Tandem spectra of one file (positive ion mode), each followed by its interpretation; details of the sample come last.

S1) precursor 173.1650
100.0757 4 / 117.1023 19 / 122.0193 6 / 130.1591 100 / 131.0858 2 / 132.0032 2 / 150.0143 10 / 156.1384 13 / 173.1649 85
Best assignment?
Ion C9H21N2O+, likely [M+H]+ of C9H20N2O; structure open. Likely class: Organic carbonic acids and derivatives. tR 9.4 min.
Chance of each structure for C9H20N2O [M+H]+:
  46% 1,1-dibutylurea, CCCCN(CCCC)C(N)=O
  54% none of these
Peak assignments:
  100.0757: C5H10NO+
  117.1023: C5H13N2O+
  130.1591: C8H20N+
  156.1384: C9H18NO+
  173.1649: C9H21N2O+ (precursor)

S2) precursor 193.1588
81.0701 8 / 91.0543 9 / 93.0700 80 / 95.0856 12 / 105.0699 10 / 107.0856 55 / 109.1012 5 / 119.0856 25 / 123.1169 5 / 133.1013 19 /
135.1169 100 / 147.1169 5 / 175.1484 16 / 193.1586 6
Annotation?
The ion is C13H21O+. May be an in-source fragment. tR 9.4 min.
Peak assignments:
  81.0701: C6H9+
  91.0543: C7H7+
  93.0700: C7H9+
  95.0856: C7H11+
  105.0699: C8H9+
  107.0856: C8H11+
  109.1012: C8H13+
  119.0856: C9H11+
  123.1169: C9H15+
  133.1013: C10H13+
  135.1169: C10H15+
  147.1169: C11H15+
  175.1484: C13H19+
  193.1586: C13H21O+ (precursor)

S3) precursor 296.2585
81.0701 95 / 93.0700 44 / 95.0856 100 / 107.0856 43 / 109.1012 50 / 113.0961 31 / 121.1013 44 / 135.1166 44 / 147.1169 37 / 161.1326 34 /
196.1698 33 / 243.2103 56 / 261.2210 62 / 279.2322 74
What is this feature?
The ion is C18H34NO2+. tR 9.4 min.
Peak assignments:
  81.0701: C6H9+
  93.0700: C7H9+
  95.0856: C7H11+
  107.0856: C8H11+
  109.1012: C8H13+
  113.0961: C7H13O+
  121.1013: C9H13+
  135.1166: C10H15+
  147.1169: C11H15+
  161.1326: C12H17+
  196.1698: C12H22NO+
  243.2103: C18H27+
  261.2210: C18H29O+
  279.2322: C18H31O2+

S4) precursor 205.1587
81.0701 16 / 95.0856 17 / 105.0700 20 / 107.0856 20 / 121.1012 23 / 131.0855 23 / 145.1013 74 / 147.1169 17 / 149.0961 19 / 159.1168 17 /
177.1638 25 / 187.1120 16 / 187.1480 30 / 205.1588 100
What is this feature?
The ion is C14H21O+. tR 9.4 min.
Peak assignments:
  81.0701: C6H9+
  95.0856: C7H11+
  105.0700: C8H9+
  107.0856: C8H11+
  121.1012: C9H13+
  131.0855: C10H11+
  145.1013: C11H13+
  147.1169: C11H15+
  149.0961: C10H13O+
  159.1168: C12H15+
  177.1638: C13H21+
  187.1480: C14H19+
  205.1588: C14H21O+ (precursor)

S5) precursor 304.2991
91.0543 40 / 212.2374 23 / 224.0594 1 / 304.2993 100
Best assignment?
The ion is C21H38N+. Likely class: Benzene and substituted derivatives. tR 9.5 min.
Peak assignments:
  91.0543: C7H7+
  212.2374: C14H30N+
  304.2993: C21H38N+ (precursor)

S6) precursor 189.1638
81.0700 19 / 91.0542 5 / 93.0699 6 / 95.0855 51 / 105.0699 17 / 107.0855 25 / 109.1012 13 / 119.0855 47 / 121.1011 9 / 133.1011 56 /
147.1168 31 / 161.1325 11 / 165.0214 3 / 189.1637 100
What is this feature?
The ion is C14H21+. tR 9.5 min.
Peak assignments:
  81.0700: C6H9+
  91.0542: C7H7+
  93.0699: C7H9+
  95.0855: C7H11+
  105.0699: C8H9+
  107.0855: C8H11+
  109.1012: C8H13+
  119.0855: C9H11+
  121.1011: C9H13+
  133.1011: C10H13+
  147.1168: C11H15+
  161.1325: C12H17+
  189.1637: C14H21+ (precursor)

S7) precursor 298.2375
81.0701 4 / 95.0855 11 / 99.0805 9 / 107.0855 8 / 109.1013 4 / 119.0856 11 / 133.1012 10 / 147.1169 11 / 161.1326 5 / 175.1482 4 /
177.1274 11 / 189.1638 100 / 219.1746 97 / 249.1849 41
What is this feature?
Ion C17H32NO3+, likely [M+NH4]+ of C17H28O3; structure open. tR 9.5 min.
Peak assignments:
  81.0701: C6H9+
  95.0855: C7H11+
  99.0805: C6H11O+
  107.0855: C8H11+
  119.0856: C9H11+
  133.1012: C10H13+
  147.1169: C11H15+
  161.1326: C12H17+
  189.1638: C14H21+
  219.1746: C15H23O+
  249.1849: C16H25O2+

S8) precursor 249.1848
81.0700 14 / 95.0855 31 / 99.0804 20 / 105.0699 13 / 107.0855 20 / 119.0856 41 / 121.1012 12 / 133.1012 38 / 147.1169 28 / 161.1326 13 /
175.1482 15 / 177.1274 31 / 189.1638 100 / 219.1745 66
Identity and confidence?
The ion is C16H25O2+. tR 9.5 min.
Peak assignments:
  81.0700: C6H9+
  95.0855: C7H11+
  99.0804: C6H11O+
  105.0699: C8H9+
  107.0855: C8H11+
  119.0856: C9H11+
  121.1012: C9H13+
  133.1012: C10H13+
  147.1169: C11H15+
  161.1326: C12H17+
  175.1482: C13H19+
  177.1274: C12H17O+
  189.1638: C14H21+
  219.1745: C15H23O+

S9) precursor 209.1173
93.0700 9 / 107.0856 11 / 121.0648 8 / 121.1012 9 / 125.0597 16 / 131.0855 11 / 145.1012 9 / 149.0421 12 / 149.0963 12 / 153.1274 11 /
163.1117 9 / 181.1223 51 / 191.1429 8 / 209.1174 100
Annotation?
The ion is C12H17O3+. tR 9.5 min.
Peak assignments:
  93.0700: C7H9+
  107.0856: C8H11+
  121.0648: C8H9O+
  121.1012: C9H13+
  125.0597: C7H9O2+
  131.0855: C10H11+
  145.1012: C11H13+
  149.0963: C10H13O+
  153.1274: C10H17O+
  163.1117: C11H15O+
  181.1223: C11H17O2+
  209.1174: C12H17O3+ (precursor)

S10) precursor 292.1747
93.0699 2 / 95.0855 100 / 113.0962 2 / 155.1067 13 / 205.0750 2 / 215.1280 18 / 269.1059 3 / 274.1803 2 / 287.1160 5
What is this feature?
Ion C13H26NO6+, likely [M+NH4]+ of C13H22O6; structure open. Likely class: Carboxylic acids and derivatives. tR 9.5 min.
Peak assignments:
  95.0855: C7H11+
  155.1067: C9H15O2+
  215.1280: C11H19O4+

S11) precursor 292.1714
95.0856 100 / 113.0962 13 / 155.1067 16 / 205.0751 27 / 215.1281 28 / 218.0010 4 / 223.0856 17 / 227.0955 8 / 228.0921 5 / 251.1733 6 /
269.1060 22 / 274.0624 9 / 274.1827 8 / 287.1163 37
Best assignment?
No confident match or formula. tR 9.6 min.

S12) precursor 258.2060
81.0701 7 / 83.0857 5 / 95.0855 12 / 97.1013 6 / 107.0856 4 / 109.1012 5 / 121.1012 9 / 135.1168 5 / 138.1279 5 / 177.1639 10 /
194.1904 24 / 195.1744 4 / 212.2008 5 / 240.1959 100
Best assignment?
Ion C14H28NO3+, likely [M+H]+ of C14H27NO3; structure open. tR 9.6 min.
Chance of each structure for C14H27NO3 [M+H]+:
  12% 14-amino-14-oxotetradecanoic acid, NC(=O)CCCCCCCCCCCCC(=O)O (in silico)
  6% 14-amino-7-oxotetradecanoic acid, NCCCCCCCC(=O)CCCCCC(=O)O
  82% none of these
Peak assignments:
  81.0701: C6H9+
  83.0857: C6H11+
  95.0855: C7H11+
  97.1013: C7H13+
  107.0856: C8H11+
  109.1012: C8H13+
  121.1012: C9H13+
  135.1168: C10H15+
  138.1279: C9H16N+
  177.1639: C13H21+
  194.1904: C13H24N+
  195.1744: C13H23O+
  212.2008: C13H26NO+
  240.1959: C14H26NO2+

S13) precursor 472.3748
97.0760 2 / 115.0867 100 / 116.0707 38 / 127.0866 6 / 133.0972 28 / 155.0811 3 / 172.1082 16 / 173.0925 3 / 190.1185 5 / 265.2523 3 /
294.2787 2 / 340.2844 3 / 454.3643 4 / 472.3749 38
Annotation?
Ion C25H50N3O5+, likely [M+H]+ of C25H49N3O5; structure open. Likely class: Polypeptides. tR 9.7 min.
Chance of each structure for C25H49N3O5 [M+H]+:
  17% CCCCCCCCCCCCCCCC(O)CC(=O)NCC(=O)NC(CCCN)C(=O)O (in silico)
  83% none of these
Peak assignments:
  115.0867: C5H11N2O+
  116.0707: C5H10NO2+
  127.0866: C6H11N2O+
  133.0972: C5H13N2O2+
  172.1082: C7H14N3O2+
  190.1185: C7H16N3O3+
  454.3643: C25H48N3O4+
  472.3749: C25H50N3O5+ (precursor)

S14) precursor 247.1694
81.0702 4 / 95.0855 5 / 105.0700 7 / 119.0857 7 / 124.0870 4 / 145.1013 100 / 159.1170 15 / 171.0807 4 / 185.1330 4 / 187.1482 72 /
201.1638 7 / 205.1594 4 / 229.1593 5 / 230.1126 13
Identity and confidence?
The ion is C16H23O2+. tR 9.7 min.
Peak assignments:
  81.0702: C6H9+
  95.0855: C7H11+
  105.0700: C8H9+
  119.0857: C9H11+
  145.1013: C11H13+
  159.1170: C12H15+
  187.1482: C14H19+
  201.1638: C15H21+
  229.1593: C16H21O+

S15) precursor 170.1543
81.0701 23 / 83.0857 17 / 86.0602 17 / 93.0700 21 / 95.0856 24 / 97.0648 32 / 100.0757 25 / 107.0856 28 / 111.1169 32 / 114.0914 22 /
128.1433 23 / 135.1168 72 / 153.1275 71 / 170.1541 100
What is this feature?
The ion is C10H20NO+. tR 9.8 min.
Peak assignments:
  81.0701: C6H9+
  83.0857: C6H11+
  86.0602: C4H8NO+
  93.0700: C7H9+
  95.0856: C7H11+
  97.0648: C6H9O+
  100.0757: C5H10NO+
  107.0856: C8H11+
  111.1169: C8H15+
  114.0914: C6H12NO+
  128.1433: C8H18N+
  135.1168: C10H15+
  153.1275: C10H17O+
  170.1541: C10H20NO+ (precursor)

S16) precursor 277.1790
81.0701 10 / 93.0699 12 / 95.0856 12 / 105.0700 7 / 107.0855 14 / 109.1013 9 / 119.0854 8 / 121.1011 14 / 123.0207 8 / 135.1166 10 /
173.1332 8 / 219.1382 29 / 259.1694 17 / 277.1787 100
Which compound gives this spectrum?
The ion is C17H25O3+. tR 9.8 min.
Peak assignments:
  81.0701: C6H9+
  93.0699: C7H9+
  95.0856: C7H11+
  105.0700: C8H9+
  107.0855: C8H11+
  109.1013: C8H13+
  119.0854: C9H11+
  121.1011: C9H13+
  135.1166: C10H15+
  173.1332: C13H17+
  219.1382: C14H19O2+
  259.1694: C17H23O2+
  277.1787: C17H25O3+ (precursor)

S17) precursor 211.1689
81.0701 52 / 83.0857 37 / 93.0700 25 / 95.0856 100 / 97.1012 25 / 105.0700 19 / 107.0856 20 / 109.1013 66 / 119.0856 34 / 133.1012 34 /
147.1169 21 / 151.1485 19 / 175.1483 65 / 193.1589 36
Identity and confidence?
The ion is C13H23O2+. tR 9.8 min.
Peak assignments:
  81.0701: C6H9+
  83.0857: C6H11+
  93.0700: C7H9+
  95.0856: C7H11+
  97.1012: C7H13+
  105.0700: C8H9+
  107.0856: C8H11+
  109.1013: C8H13+
  133.1012: C10H13+
  147.1169: C11H15+
  151.1485: C11H19+
  175.1483: C13H19+
  193.1589: C13H21O+

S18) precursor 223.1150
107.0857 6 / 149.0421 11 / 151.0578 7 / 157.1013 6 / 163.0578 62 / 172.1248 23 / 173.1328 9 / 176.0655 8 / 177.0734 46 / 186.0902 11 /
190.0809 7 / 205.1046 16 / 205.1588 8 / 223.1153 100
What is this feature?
The ion is C13H19OS+. tR 9.8 min.
Peak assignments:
  107.0857: C8H11+
  149.0421: C9H9S+
  151.0578: C9H11S+
  157.1013: C12H13+
  163.0578: C10H11S+
  172.1248: C13H16+•
  173.1328: C13H17+
  176.0655: C11H12S+•
  177.0734: C11H13S+
  190.0809: C12H14S+•
  205.1046: C13H17S+
  223.1153: C13H19OS+ (precursor)

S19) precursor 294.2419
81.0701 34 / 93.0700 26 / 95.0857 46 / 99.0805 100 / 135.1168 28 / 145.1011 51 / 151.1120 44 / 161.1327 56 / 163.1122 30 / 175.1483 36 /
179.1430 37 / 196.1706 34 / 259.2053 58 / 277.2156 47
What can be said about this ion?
The ion is C18H32NO2+. tR 9.8 min.
Peak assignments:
  81.0701: C6H9+
  93.0700: C7H9+
  95.0857: C7H11+
  99.0805: C6H11O+
  135.1168: C10H15+
  145.1011: C11H13+
  151.1120: C10H15O+
  161.1327: C12H17+
  163.1122: C11H15O+
  175.1483: C13H19+
  179.1430: C12H19O+
  196.1706: C12H22NO+
  259.2053: C18H27O+
  277.2156: C18H29O2+

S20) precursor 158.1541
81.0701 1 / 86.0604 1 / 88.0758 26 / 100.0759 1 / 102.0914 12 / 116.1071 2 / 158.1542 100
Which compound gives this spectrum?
Ion C9H20NO+, likely [M+H]+ of C9H19NO; structure open. tR 9.8 min.
Chance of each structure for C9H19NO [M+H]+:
  30% Nonanamide, CCCCCCCCC(N)=O
  70% none of these
Peak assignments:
  88.0758: C4H10NO+
  100.0759: C5H10NO+
  102.0914: C5H12NO+
  116.1071: C6H14NO+
  158.1542: C9H20NO+ (precursor)

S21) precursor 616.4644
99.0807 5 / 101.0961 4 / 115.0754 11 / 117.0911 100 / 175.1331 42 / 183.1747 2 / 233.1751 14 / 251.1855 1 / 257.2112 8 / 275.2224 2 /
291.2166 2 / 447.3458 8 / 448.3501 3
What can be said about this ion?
PPG (10), CC(O)COC(C)COC(C)COC(C)COC(C)COC(C)COC(C)COC(C)COC(C)COC(C)CO or a close isomer (C30H62O11, [M+NH4]+). tR 9.8 min.
Chance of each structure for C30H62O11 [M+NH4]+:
  47% PPG (10), CC(O)COC(C)COC(C)COC(C)COC(C)COC(C)COC(C)COC(C)COC(C)COC(C)CO
  10% CC(O)COC(C)COC(C)COC(C)COC(C)COCC(C)OCC(C)OCC(C)OCC(C)OCC(C)O
  43% none of these
Peak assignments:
  99.0807: C6H11O+
  101.0961: C6H13O+
  115.0754: C6H11O2+
  117.0911: C6H13O2+
  175.1331: C9H19O3+
  233.1751: C12H25O4+
  257.2112: C15H29O3+

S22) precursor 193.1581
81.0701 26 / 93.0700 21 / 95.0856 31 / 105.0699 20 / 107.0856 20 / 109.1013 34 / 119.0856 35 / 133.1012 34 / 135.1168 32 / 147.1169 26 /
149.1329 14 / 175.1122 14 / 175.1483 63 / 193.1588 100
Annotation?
The ion is C13H21O+. May be an in-source fragment. Co-elutes with S17, which gives this ion as a fragment: possibly formed in the source. tR 9.8 min.
Peak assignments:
  81.0701: C6H9+
  93.0700: C7H9+
  95.0856: C7H11+
  105.0699: C8H9+
  107.0856: C8H11+
  109.1013: C8H13+
  119.0856: C9H11+
  133.1012: C10H13+
  135.1168: C10H15+
  147.1169: C11H15+
  149.1329: C11H17+
  175.1483: C13H19+
  193.1588: C13H21O+ (precursor)

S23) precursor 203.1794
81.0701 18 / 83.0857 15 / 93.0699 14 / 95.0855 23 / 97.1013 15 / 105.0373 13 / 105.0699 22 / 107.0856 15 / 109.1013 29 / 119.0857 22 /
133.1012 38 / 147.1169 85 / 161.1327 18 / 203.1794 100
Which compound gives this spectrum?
The ion is C15H23+. tR 9.8 min.
Peak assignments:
  81.0701: C6H9+
  83.0857: C6H11+
  93.0699: C7H9+
  95.0855: C7H11+
  97.1013: C7H13+
  105.0699: C8H9+
  107.0856: C8H11+
  109.1013: C8H13+
  119.0857: C9H11+
  133.1012: C10H13+
  147.1169: C11H15+
  161.1327: C12H17+
  203.1794: C15H23+ (precursor)

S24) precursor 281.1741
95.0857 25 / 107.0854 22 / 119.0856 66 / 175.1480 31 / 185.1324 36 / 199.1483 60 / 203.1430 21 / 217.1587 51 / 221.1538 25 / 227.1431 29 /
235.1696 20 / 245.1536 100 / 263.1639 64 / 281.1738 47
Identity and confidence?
Ion C16H25O4+, likely [M+H]+ of C16H24O4; structure open. tR 9.8 min.
Chance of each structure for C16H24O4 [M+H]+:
  26% CC1CCCC=CC2CC(O)CC2C(O)C=CC(=O)O1
  8% CC1CCC2C(C)C(=O)OC3CC4(C)CCC1C32OO4
  5% CC1CCC2C(C)C(=O)CC3OC4(C)CCC1C32OO4
  4% CC1CCC2C(C)C(=O)CC3OC4(C)OC32C1CC4O
  57% none of these
Peak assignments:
  95.0857: C7H11+
  107.0854: C8H11+
  119.0856: C9H11+
  175.1480: C13H19+
  185.1324: C14H17+
  199.1483: C15H19+
  203.1430: C14H19O+
  217.1587: C15H21O+
  221.1538: C14H21O2+
  227.1431: C16H19O+
  235.1696: C15H23O2+
  245.1536: C16H21O2+
  263.1639: C16H23O3+
  281.1738: C16H25O4+ (precursor)

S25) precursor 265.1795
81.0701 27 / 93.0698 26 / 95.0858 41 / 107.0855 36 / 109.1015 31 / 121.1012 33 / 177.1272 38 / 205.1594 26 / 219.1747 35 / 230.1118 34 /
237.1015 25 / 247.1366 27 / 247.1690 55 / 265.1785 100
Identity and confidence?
The ion is C16H25O3+. tR 9.8 min.
Peak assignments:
  81.0701: C6H9+
  93.0698: C7H9+
  95.0858: C7H11+
  107.0855: C8H11+
  109.1015: C8H13+
  121.1012: C9H13+
  177.1272: C12H17O+
  205.1594: C14H21O+
  219.1747: C15H23O+
  247.1690: C16H23O2+
  265.1785: C16H25O3+ (precursor)

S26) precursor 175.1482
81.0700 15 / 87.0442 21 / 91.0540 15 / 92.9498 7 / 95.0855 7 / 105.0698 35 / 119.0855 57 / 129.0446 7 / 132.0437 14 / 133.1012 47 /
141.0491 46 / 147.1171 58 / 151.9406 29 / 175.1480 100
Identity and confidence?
The ion is C13H19+. tR 9.8 min.
Peak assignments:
  81.0700: C6H9+
  91.0540: C7H7+
  95.0855: C7H11+
  105.0698: C8H9+
  119.0855: C9H11+
  133.1012: C10H13+
  147.1171: C11H15+
  175.1480: C13H19+ (precursor)

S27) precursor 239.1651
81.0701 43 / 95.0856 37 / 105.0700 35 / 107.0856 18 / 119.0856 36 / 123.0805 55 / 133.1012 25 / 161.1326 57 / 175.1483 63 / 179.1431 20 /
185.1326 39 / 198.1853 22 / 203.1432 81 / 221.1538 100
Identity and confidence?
The ion is C14H23O3+. tR 9.9 min.
Peak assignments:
  81.0701: C6H9+
  95.0856: C7H11+
  105.0700: C8H9+
  107.0856: C8H11+
  119.0856: C9H11+
  123.0805: C8H11O+
  133.1012: C10H13+
  161.1326: C12H17+
  175.1483: C13H19+
  179.1431: C12H19O+
  185.1326: C14H17+
  203.1432: C14H19O+
  221.1538: C14H21O2+

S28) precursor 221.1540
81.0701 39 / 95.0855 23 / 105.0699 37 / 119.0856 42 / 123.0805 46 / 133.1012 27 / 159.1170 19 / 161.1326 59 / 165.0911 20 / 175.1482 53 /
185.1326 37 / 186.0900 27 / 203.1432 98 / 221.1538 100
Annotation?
The ion is C14H21O2+. tR 9.9 min.
Peak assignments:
  81.0701: C6H9+
  95.0855: C7H11+
  105.0699: C8H9+
  119.0856: C9H11+
  123.0805: C8H11O+
  133.1012: C10H13+
  159.1170: C12H15+
  161.1326: C12H17+
  165.0911: C10H13O2+
  175.1482: C13H19+
  185.1326: C14H17+
  203.1432: C14H19O+
  221.1538: C14H21O2+ (precursor)

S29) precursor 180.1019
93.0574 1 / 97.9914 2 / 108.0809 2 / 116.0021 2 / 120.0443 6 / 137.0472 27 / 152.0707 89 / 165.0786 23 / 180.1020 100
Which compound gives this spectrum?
Ion C10H14NO2+, likely [M+H]+ of C10H13NO2; structure open. Likely class: Benzene and substituted derivatives. tR 9.9 min.
Chance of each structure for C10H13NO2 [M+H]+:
  46% ethyl 4-(methylamino)benzoate, CCOC(=O)c1ccc(NC)cc1
  54% none of these
Peak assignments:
  120.0443: C7H6NO+
  137.0472: C7H7NO2+•
  152.0707: C8H10NO2+
  165.0786: C9H11NO2+•
  180.1020: C10H14NO2+ (precursor)

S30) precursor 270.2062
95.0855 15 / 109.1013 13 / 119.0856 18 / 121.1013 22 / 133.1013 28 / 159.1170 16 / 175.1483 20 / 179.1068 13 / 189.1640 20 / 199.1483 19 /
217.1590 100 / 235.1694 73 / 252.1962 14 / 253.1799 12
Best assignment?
Ion C15H28NO3+, likely [M+NH4]+ of C15H24O3; structure open. tR 9.9 min.
Peak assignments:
  95.0855: C7H11+
  109.1013: C8H13+
  119.0856: C9H11+
  121.1013: C9H13+
  133.1013: C10H13+
  159.1170: C12H15+
  175.1483: C13H19+
  189.1640: C14H21+
  199.1483: C15H19+
  217.1590: C15H21O+
  235.1694: C15H23O2+
  252.1962: C15H26NO2+
  253.1799: C15H25O3+

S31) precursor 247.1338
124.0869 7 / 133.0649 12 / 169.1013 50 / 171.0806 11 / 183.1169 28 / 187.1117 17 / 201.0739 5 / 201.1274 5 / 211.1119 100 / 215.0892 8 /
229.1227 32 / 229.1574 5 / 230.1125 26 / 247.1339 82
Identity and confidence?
The ion is C15H19O3+. tR 9.9 min.
Peak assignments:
  133.0649: C9H9O+
  169.1013: C13H13+
  171.0806: C12H11O+
  183.1169: C14H15+
  187.1117: C13H15O+
  201.1274: C14H17O+
  211.1119: C15H15O+
  229.1227: C15H17O2+
  247.1339: C15H19O3+ (precursor)

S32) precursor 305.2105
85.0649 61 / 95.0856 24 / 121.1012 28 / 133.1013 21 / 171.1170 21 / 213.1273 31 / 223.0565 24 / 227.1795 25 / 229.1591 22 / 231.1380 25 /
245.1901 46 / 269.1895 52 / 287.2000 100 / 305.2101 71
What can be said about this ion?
Ion C19H29O3+, likely [M+H]+ of C19H28O3; structure open. tR 10.0 min.
Peak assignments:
  85.0649: C5H9O+
  95.0856: C7H11+
  121.1012: C9H13+
  133.1013: C10H13+
  171.1170: C13H15+
  227.1795: C17H23+
  229.1591: C16H21O+
  231.1380: C15H19O2+
  245.1901: C17H25O+
  269.1895: C19H25O+
  287.2000: C19H27O2+
  305.2101: C19H29O3+ (precursor)

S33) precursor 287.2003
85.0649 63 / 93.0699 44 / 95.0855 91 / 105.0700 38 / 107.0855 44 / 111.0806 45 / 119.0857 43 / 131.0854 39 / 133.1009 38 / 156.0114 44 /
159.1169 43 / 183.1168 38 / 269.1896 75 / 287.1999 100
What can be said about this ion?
The ion is C19H27O2+. May be an in-source fragment of S32. tR 10.0 min.
Peak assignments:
  85.0649: C5H9O+
  93.0699: C7H9+
  95.0855: C7H11+
  105.0700: C8H9+
  107.0855: C8H11+
  111.0806: C7H11O+
  119.0857: C9H11+
  131.0854: C10H11+
  133.1009: C10H13+
  159.1169: C12H15+
  183.1168: C14H15+
  269.1896: C19H25O+
  287.1999: C19H27O2+ (precursor)
